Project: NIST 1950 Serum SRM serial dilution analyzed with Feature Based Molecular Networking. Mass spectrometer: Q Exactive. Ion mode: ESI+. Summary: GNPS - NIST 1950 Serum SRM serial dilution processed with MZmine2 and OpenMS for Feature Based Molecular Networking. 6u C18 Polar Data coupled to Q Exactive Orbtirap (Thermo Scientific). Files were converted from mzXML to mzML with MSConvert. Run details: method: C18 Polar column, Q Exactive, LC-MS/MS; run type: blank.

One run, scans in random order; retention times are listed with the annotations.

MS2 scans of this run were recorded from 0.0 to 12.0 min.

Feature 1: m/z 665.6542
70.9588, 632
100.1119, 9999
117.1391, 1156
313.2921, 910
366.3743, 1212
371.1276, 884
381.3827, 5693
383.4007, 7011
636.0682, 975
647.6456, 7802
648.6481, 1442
Fragments: 647.6456 C42H83N2O2+, 383.4007 C24H51N2O+, 381.3827 C24H49N2O+, 366.3743 C24H48NO+, 117.1391 C6H17N2+, 100.1119 C6H14N+. Ion C42H85N2O3+, likely [M+H]+ of C42H84N2O3; structure open. Eluted at 4.7 min.
Ranked candidates for C42H84N2O3 [M+H]+: 18% CCCCCCCCCCCCCCCCCC(=O)NCCCCCCNC(=O)CCCCCCCCCCC(O)CCCCCC (in silico); 3% CCCCCCCCCCCCCCCCCC(=O)NCCCCCCNC(=O)CC(O)CCCCCCCCCCCCCCC (in silico); 79% not listed

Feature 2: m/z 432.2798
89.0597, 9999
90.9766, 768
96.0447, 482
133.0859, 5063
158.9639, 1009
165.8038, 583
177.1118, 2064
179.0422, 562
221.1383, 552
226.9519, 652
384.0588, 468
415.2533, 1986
[M+NH4]+ of C18H38O10: Nonaethylene glycol, OCCOCCOCCOCCOCCOCCOCCOCCOCCO, or an isomer much like it. Eluted at 3.8 min.
Ranked candidates for C18H38O10 [M+NH4]+: 43% Nonaethylene glycol, OCCOCCOCCOCCOCCOCCOCCOCCOCCO; 57% not listed

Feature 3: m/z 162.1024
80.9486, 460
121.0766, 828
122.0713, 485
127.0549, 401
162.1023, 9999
Peaks explained: 122.0713 C6H8N3+, 121.0766 C7H9N2+. The ion is C9H12N3+. Eluted at 4.8 min.

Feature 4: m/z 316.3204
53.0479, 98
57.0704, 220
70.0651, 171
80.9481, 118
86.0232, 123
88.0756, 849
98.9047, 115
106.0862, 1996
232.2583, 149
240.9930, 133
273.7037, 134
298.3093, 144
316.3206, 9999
Assigned ions: 298.3093 C19H40NO+, 57.0704 C4H9+. The ion is C19H42NO2+. Eluted at 5.1 min.

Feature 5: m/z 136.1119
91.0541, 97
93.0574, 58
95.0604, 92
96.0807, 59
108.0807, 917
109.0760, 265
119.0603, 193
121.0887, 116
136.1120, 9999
Fragments: 108.0807 C7H10N+, 96.0807 C6H10N+, 91.0541 C7H7+. The ion is C9H14N+. Eluted at 4.5 min.

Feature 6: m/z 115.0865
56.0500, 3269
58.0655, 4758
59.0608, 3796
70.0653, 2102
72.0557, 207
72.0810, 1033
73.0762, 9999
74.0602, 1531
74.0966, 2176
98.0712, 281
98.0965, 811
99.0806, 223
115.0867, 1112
Fragments: 74.0602 C3H8NO+, 73.0762 C3H9N2+, 70.0653 C4H8N+, 59.0608 C2H7N2+, 58.0655 C3H8N+, 56.0500 C3H6N+. Ion C5H11N2O+, likely [M+H]+ of C5H10N2O; structure open. Eluted at 5.0 min.

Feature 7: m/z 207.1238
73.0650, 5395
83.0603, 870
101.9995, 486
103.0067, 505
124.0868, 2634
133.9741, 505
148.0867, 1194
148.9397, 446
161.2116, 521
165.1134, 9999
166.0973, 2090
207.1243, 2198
Assigned ions: 166.0973 C8H12N3O+, 165.1134 C8H13N4+, 148.0867 C8H10N3+, 124.0868 C6H10N3+, 83.0603 C4H7N2+, 73.0650 C4H9O+. The ion is C10H15N4O+. Eluted at 4.7 min.
